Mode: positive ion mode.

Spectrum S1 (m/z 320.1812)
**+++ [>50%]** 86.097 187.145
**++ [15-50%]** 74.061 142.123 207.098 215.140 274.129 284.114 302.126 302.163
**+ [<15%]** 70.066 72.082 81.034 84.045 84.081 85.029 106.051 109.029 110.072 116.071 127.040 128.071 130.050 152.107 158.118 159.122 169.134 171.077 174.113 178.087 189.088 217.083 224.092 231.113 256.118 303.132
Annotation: Ion C13H26N3O6+, likely [M+H]+ of C13H25N3O6; structure open. Confidence 1.00. Observed at 4.9 min.
Assigned peaks: 70.066 C4H8N+ | 72.082 C4H10N+ | 74.061 C3H8NO+ | 81.034 C5H5O+ | 86.097 C5H12N+ | 110.072 C5H8N3+ | 116.071 C5H10NO2+ | 128.071 C6H10NO2+ | 142.123 C8H16NO+ | 171.077 C7H11N2O3+ | 174.113 C8H16NO3+ | 178.087 C10H12NO2+ | 187.145 C9H19N2O2+ | 189.088 C7H13N2O4+ | 207.098 C7H15N2O5+ | 215.140 C10H19N2O3+ | 224.092 C11H14NO4+ (loss of C2H12N2O2) | 256.118 C12H18NO5+ (loss of CH8N2O) | 274.129 C12H20NO6+ (loss of CH6N2)

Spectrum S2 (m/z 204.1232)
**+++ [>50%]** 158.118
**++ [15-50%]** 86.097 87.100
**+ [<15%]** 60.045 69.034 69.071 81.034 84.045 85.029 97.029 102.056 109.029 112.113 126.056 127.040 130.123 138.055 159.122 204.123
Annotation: Ion formula C9H18NO4+; adduct and structure open. Confidence 1.00. Observed at 4.9 min.
Assigned peaks: 85.029 C4H5O2+ | 86.097 C5H12N+ | 112.113 C7H14N+ (loss of C2H4O4) | 158.118 C8H16NO2+ (loss of CH2O2) | 204.123 C9H18NO4+ precursor

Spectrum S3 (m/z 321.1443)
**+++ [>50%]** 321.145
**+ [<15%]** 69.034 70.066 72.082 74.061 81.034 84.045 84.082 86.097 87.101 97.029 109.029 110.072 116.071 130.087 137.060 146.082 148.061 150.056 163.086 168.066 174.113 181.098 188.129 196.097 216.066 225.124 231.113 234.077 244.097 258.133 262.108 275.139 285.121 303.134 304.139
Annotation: Tentative composition C16H21N2O5+. Confidence 0.51. Observed at 5.0 min.
Assigned peaks: 69.034 C4H5O+ | 70.066 C4H8N+ | 72.082 C4H10N+ | 74.061 C3H8NO+ | 81.034 C5H5O+ | 84.045 C4H6NO+ | 84.082 C5H10N+ | 86.097 C5H12N+ | 97.029 C5H5O2+ | 109.029 C6H5O2+ | 116.071 C5H10NO2+ | 130.087 C6H12NO2+ | 137.060 C8H9O2+ | 146.082 C6H12NO3+ | 148.061 C5H10NO4+ | 150.056 C8H8NO2+ | 163.086 C9H11N2O+ | 168.066 C8H10NO3+ | 174.113 C8H16NO3+ | 181.098 C9H13N2O2+ | 196.097 C10H14NO3+ | 216.066 C12H10NO3+ | 225.124 C11H17N2O3+ (loss of C5H4O2) | 231.113 C13H15N2O2+ (loss of C3H6O3) | 234.077 C12H12NO4+ (loss of C4H9NO) | 244.097 C14H14NO3+ (loss of C2H7NO2) | 262.108 C14H16NO4+ (loss of C2H5NO) | 321.145 C16H21N2O5+ precursor

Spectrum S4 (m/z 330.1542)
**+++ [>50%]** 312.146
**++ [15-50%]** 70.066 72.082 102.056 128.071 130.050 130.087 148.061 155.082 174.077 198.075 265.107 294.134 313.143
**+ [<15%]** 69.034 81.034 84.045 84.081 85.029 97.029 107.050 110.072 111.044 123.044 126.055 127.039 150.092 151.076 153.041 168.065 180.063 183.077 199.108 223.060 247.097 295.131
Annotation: Ion formula C15H24NO7+; adduct and structure open. Confidence 0.99. Observed at 4.9 min.
Assigned peaks: 69.034 C4H5O+ | 70.066 C4H8N+ | 72.082 C4H10N+ | 81.034 C5H5O+ | 84.045 C4H6NO+ | 84.081 C5H10N+ | 85.029 C4H5O2+ | 97.029 C5H5O2+ | 102.056 C4H8NO2+ | 107.050 C7H7O+ | 111.044 C6H7O2+ | 123.044 C7H7O2+ | 126.055 C6H8NO2+ | 127.039 C6H7O3+ | 128.071 C6H10NO2+ | 130.050 C5H8NO3+ | 130.087 C6H12NO2+ | 148.061 C5H10NO4+ | 150.092 C9H12NO+ | 151.076 C9H11O2+ | 174.077 C7H12NO4+ | 247.097 C14H15O4+ (loss of CH9NO3) | 265.107 C14H17O5+ (loss of CH7NO2) | 294.134 C15H20NO5+ (loss of 2 H2O) | 312.146 C15H22NO6+ (loss of H2O)

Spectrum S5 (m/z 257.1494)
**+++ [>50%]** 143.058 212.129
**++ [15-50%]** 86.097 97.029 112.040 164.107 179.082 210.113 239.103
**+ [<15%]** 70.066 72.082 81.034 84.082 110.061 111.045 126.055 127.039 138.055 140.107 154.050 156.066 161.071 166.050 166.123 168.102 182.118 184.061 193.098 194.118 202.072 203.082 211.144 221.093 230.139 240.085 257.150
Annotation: Tentative composition C12H21N2O4+. This ion alone may not settle the call. Confidence 0.84. Observed at 4.9 min.
Assigned peaks: 70.066 C4H8N+ | 81.034 C5H5O+ | 84.082 C5H10N+ | 86.097 C5H12N+ | 97.029 C5H5O2+ | 112.040 C5H6NO2+ | 126.055 C6H8NO2+ | 138.055 C7H8NO2+ | 156.066 C7H10NO3+ | 161.071 C9H9N2O+ (loss of C3H12O3) | 164.107 C10H14NO+ (loss of C2H7NO3) | 168.102 C9H14NO2+ (loss of C3H7NO2) | 179.082 C9H11N2O2+ (loss of C3H10O2) | 182.118 C10H16NO2+ (loss of C2H5NO2) | 184.061 C8H10NO4+ (loss of C4H11N) | 194.118 C11H16NO2+ (loss of CH5NO2) | 210.113 C11H16NO3+ (loss of CH5NO) | 212.129 C11H18NO3+ (loss of CH3NO) | 257.150 C12H21N2O4+ precursor

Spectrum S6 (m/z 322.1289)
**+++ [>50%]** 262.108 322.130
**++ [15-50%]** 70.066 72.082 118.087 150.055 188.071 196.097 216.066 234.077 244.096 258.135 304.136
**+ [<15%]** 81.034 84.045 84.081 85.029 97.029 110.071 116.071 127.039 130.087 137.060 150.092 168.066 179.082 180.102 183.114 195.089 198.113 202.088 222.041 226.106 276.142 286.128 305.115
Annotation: Ion formula C16H20NO6+; adduct and structure open. Confidence 0.95. Observed at 4.9 min.
Assigned peaks: 70.066 C4H8N+ | 72.082 C4H10N+ | 81.034 C5H5O+ | 84.045 C4H6NO+ | 84.081 C5H10N+ | 85.029 C4H5O2+ | 97.029 C5H5O2+ | 116.071 C5H10NO2+ | 118.087 C5H12NO2+ | 127.039 C6H7O3+ | 130.087 C6H12NO2+ | 137.060 C8H9O2+ | 150.055 C8H8NO2+ | 150.092 C9H12NO+ | 168.066 C8H10NO3+ | 180.102 C10H14NO2+ | 188.071 C11H10NO2+ | 195.089 C10H13NO3+• | 196.097 C10H14NO3+ | 198.113 C10H16NO3+ | 202.088 C12H12NO2+ | 216.066 C12H10NO3+ | 222.041 C10H8NO5+ | 234.077 C12H12NO4+ (loss of C4H8O2) | 244.096 C11H16O6+• | 262.108 C14H16NO4+ (loss of C2H4O2) | 322.130 C16H20NO6+ precursor

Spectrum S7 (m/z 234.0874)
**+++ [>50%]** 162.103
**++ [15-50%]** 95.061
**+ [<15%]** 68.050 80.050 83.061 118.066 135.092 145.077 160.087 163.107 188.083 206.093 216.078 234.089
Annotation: Ion formula C11H12N3O3+; adduct and structure open. Confidence 0.97. Observed at 4.9 min.
Possible structures for C11H11N3O3 [M+H]+ (probability): O=Cc1cccn1C(Cc1cnc[nH]1)C(=O)O (in silico), p=0.16 | other, p=0.84
Assigned peaks: 95.061 C5H7N2+ | 160.087 C9H10N3+ (loss of C2H2O3) | 162.103 C9H12N3+ (loss of C2O3) | 188.083 C10H10N3O+ (loss of CH2O2) | 206.093 C10H12N3O2+ (loss of CO) | 216.078 C11H10N3O2+ (loss of H2O) | 234.089 C11H12N3O3+ precursor

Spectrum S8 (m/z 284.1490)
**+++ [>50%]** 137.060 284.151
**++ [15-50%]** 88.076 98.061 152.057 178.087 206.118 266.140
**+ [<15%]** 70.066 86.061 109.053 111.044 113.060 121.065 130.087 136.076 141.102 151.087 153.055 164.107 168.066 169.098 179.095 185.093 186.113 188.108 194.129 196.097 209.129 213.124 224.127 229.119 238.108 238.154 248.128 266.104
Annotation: Ion C14H22NO5+, likely [M+H]+ of C14H21NO5; structure open. Confidence 0.88. Observed at 5.0 min.
Assigned peaks: 70.066 C4H8N+ | 86.061 C4H8NO+ | 88.076 C4H10NO+ | 98.061 C5H8NO+ | 113.060 C6H9O2+ | 130.087 C6H12NO2+ | 136.076 C8H10NO+ | 137.060 C8H9O2+ | 168.066 C8H10NO3+ | 178.087 C10H12NO2+ | 186.113 C9H16NO3+ (loss of C5H6O2) | 196.097 C10H14NO3+ (loss of C4H8O2) | 206.118 C12H16NO2+ (loss of C2H6O3) | 238.108 C12H16NO4+ (loss of C2H6O) | 266.140 C14H20NO4+ (loss of H2O) | 284.151 C14H22NO5+ precursor

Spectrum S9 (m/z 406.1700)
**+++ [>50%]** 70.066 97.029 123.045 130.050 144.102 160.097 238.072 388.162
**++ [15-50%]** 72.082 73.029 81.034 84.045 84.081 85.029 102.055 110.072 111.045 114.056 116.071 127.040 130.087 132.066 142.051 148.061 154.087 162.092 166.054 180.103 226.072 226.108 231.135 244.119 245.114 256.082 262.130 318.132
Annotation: Tentative composition C17H28NO10+. Confidence 0.88. Observed at 5.0 min.
Assigned peaks: 73.029 C3H5O2+ | 81.034 C5H5O+ | 85.029 C4H5O2+ | 97.029 C5H5O2+ | 111.045 C6H7O2+ | 123.045 C7H7O2+ | 127.040 C6H7O3+ | 154.087 C8H12NO2+ | 160.097 C7H14NO3+ | 162.092 C10H12NO+ | 180.103 C10H14NO2+ | 226.072 C10H12NO5+ | 226.108 C11H16NO4+ | 244.119 C11H18NO5+ | 256.082 C11H14NO6+ | 262.130 C11H20NO6+ | 318.132 C14H22O8+• | 388.162 C17H26NO9+ (loss of H2O)

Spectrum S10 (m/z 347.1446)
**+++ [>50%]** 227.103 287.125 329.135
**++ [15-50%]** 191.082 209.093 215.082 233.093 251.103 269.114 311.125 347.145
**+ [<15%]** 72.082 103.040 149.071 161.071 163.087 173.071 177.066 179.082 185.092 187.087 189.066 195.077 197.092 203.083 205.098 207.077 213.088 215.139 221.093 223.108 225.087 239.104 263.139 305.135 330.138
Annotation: Ion C14H23N2O8+, likely [M+H]+ of C14H22N2O8; structure open. Confidence 1.00. Observed at 5.0 min.
Assigned peaks: 103.040 C4H7O3+ | 149.071 C8H9N2O+ | 161.071 C9H9N2O+ | 173.071 C10H9N2O+ | 179.082 C9H11N2O2+ | 187.087 C11H11N2O+ | 195.077 C9H11N2O3+ | 205.098 C11H13N2O2+ | 209.093 C10H13N2O3+ | 213.088 C9H13N2O4+ | 215.082 C12H11N2O2+ | 215.139 C10H19N2O3+ | 221.093 C11H13N2O3+ | 223.108 C11H15N2O3+ | 227.103 C10H15N2O4+ | 233.093 C12H13N2O3+ | 239.104 C11H15N2O4+ | 251.103 C12H15N2O4+ (loss of C2H8O4) | 269.114 C12H17N2O5+ (loss of C2H6O3) | 287.125 C12H19N2O6+ (loss of C2H4O2) | 305.135 C12H21N2O7+ (loss of C2H2O) | 311.125 C14H19N2O6+ (loss of 2 H2O) | 329.135 C14H21N2O7+ (loss of H2O) | 347.145 C14H23N2O8+ precursor

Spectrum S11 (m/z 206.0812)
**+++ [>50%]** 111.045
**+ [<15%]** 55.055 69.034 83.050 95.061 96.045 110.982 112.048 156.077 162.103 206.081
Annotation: Ion formula C11H12NO3+; adduct and structure open. Confidence 0.97. Observed at 5.0 min.
Assigned peaks: 83.050 C5H7O+ | 96.045 C5H6NO+ | 111.045 C6H7O2+ (loss of C5H5NO) | 206.081 C11H12NO3+ precursor

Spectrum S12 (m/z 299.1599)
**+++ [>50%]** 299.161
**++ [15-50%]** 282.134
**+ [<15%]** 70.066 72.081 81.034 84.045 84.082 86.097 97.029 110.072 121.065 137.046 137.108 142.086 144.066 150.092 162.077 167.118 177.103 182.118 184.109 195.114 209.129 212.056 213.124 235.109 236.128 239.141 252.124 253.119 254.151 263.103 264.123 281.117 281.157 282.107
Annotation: Ion formula C14H23N2O5+; adduct and structure open. Confidence 0.99. Observed at 4.9 min.
Assigned peaks: 70.066 C4H8N+ | 121.065 C8H9O+ | 162.077 C6H12NO4+ | 167.118 C9H15N2O+ | 209.129 C11H17N2O2+ (loss of C3H6O3) | 252.124 C13H18NO4+ (loss of CH5NO) | 282.134 C14H20NO5+ (loss of NH3) | 299.161 C14H23N2O5+ precursor

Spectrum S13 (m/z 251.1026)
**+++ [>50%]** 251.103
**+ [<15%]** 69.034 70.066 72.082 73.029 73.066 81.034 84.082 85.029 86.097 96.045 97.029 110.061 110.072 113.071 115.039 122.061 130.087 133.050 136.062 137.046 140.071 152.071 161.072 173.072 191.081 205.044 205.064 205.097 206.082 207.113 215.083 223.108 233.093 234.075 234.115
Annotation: Ion formula C12H15N2O4+; adduct and structure open. Confidence 1.00. Observed at 4.9 min.
Assigned peaks: 69.034 C4H5O+ | 70.066 C4H8N+ | 72.082 C4H10N+ | 73.029 C3H5O2+ | 73.066 C4H9O+ | 81.034 C5H5O+ | 84.082 C5H10N+ | 85.029 C4H5O2+ | 96.045 C5H6NO+ | 97.029 C5H5O2+ | 110.061 C6H8NO+ | 113.071 C5H9N2O+ | 115.039 C5H7O3+ | 122.061 C7H8NO+ | 130.087 C6H12NO2+ | 133.050 C5H9O4+ | 140.071 C7H10NO2+ | 152.071 C8H10NO2+ (loss of C4H5NO2) | 161.072 C9H9N2O+ (loss of C3H6O3) | 173.072 C10H9N2O+ (loss of C2H6O3) | 205.097 C11H13N2O2+ (loss of CH2O2) | 206.082 C11H12NO3+ (loss of CH3NO) | 207.113 C11H15N2O2+ (loss of CO2) | 215.083 C12H11N2O2+ (loss of 2 H2O) | 223.108 C11H15N2O3+ (loss of CO) | 233.093 C12H13N2O3+ (loss of H2O) | 251.103 C12H15N2O4+ precursor

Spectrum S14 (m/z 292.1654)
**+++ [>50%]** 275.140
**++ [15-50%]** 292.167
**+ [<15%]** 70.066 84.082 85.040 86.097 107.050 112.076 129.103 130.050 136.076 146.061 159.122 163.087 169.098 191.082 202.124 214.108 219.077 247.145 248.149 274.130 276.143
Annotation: Ion formula C15H22N3O3+; adduct and structure open. Likely class: Carboxylic acids and derivatives. Confidence 0.99. Observed at 4.9 min.
Assigned peaks: 84.082 C5H10N+ | 129.103 C6H13N2O+ | 136.076 C8H10NO+ | 247.145 C14H19N2O2+ (loss of CH3NO) | 275.140 C15H19N2O3+ (loss of NH3) | 292.167 C15H22N3O3+ precursor

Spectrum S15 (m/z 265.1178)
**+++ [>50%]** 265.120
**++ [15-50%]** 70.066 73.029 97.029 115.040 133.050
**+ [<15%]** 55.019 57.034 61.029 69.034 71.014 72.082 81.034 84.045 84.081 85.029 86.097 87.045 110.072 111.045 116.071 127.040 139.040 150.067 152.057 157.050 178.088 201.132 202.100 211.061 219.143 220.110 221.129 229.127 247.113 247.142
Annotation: Ion formula C13H17N2O4+; adduct and structure open. Confidence 0.97. Observed at 4.9 min.
Assigned peaks: 55.019 C3H3O+ | 57.034 C3H5O+ | 61.029 C2H5O2+ | 69.034 C4H5O+ | 70.066 C4H8N+ | 71.014 C3H3O2+ | 72.082 C4H10N+ | 73.029 C3H5O2+ | 81.034 C5H5O+ | 84.045 C4H6NO+ | 84.081 C5H10N+ | 85.029 C4H5O2+ | 86.097 C5H12N+ | 87.045 C4H7O2+ | 97.029 C5H5O2+ | 111.045 C6H7O2+ | 115.040 C5H7O3+ | 116.071 C5H10NO2+ | 127.040 C6H7O3+ | 133.050 C5H9O4+ | 139.040 C7H7O3+ | 150.067 C9H10O2+• | 157.050 C7H9O4+ | 178.088 C10H12NO2+ (loss of C3H5NO2) | 221.129 C12H17N2O2+ (loss of CO2) | 265.120 C13H17N2O4+ precursor

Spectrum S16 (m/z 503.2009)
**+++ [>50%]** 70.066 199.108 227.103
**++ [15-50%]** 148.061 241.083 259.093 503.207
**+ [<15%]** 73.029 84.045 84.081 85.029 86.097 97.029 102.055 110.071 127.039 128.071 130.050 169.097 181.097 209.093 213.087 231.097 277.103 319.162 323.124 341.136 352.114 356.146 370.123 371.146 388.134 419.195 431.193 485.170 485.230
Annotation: Ion C20H31N4O11+, likely [M+H]+ of C20H30N4O11; structure open. Confidence 0.98. Observed at 4.9 min.
Assigned peaks: 70.066 C4H8N+ | 73.029 C3H5O2+ | 84.045 C4H6NO+ | 84.081 C5H10N+ | 85.029 C4H5O2+ | 97.029 C5H5O2+ | 102.055 C4H8NO2+ | 110.071 C5H8N3+ | 130.050 C5H8NO3+ | 148.061 C5H10NO4+ | 199.108 C9H15N2O3+ | 209.093 C10H13N2O3+ | 227.103 C10H15N2O4+ | 241.083 C10H13N2O5+ | 259.093 C10H15N2O6+ | 341.136 C15H21N2O7+ | 356.146 C15H22N3O7+ | 371.146 C16H23N2O8+

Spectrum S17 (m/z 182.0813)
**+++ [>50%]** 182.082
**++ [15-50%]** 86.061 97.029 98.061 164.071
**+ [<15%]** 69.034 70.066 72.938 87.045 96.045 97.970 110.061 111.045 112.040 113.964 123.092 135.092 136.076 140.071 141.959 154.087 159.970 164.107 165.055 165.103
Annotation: Ion formula C9H12NO3+; adduct and structure open. May be an in-source fragment. Confidence 1.00. Observed at 4.9 min.
Assigned peaks: 70.066 C4H8N+ | 86.061 C4H8NO+ (loss of C5H4O2) | 96.045 C5H6NO+ (loss of C4H6O2) | 97.029 C5H5O2+ (loss of C4H7NO) | 98.061 C5H8NO+ (loss of C4H4O2) | 111.045 C6H7O2+ (loss of C3H5NO) | 136.076 C8H10NO+ (loss of CH2O2) | 154.087 C8H12NO2+ (loss of CO) | 164.071 C9H10NO2+ (loss of H2O) | 182.082 C9H12NO3+ precursor

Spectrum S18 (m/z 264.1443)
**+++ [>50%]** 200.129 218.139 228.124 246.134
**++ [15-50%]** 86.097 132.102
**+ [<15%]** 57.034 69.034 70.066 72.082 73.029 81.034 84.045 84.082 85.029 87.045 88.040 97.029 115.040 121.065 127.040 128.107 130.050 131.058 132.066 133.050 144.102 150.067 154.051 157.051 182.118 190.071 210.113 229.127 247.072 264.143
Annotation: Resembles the [M+H]+ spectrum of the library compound (CC(C)CC(NC(C=O)C(O)C(O)C(O)CO)C(=O)O, m/z 294.1547); the precursor differs by -CH2O. That gives C11H21NO6 ([M+H]+). The scaffold is a hypothesis. Observed at 4.9 min.
Assigned peaks: 69.034 C4H5O+ | 84.045 C4H6NO+ | 85.029 C4H5O2+ | 86.097 C5H12N+ | 87.045 C4H7O2+ | 88.040 C3H6NO2+ | 97.029 C5H5O2+ | 127.040 C6H7O3+ | 128.107 C7H14NO+ | 130.050 C5H8NO3+ | 132.102 C6H14NO2+ | 144.102 C7H14NO2+ | 182.118 C10H16NO2+ (loss of CH6O4) | 190.071 C7H12NO5+ (loss of C4H10O) | 200.129 C10H18NO3+ (loss of CH2O2 + H2O) | 210.113 C11H16NO3+ (loss of 3 H2O) | 218.139 C10H20NO4+ (loss of CH2O2) | 228.124 C11H18NO4+ (loss of 2 H2O) | 246.134 C11H20NO5+ (loss of H2O) | 264.143 C11H22NO6+ precursor

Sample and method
Source given for the study: cereal vinegar sediment (food)
Instrument: Q Exactive HF-X
Method: positive mode, HSS T3, Q Exactive HF-X
Extract: 80% methanol
Material: cereal vinegar sediment
Project: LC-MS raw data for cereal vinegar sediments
Tags: cereal vinegar sediment, LC-MS
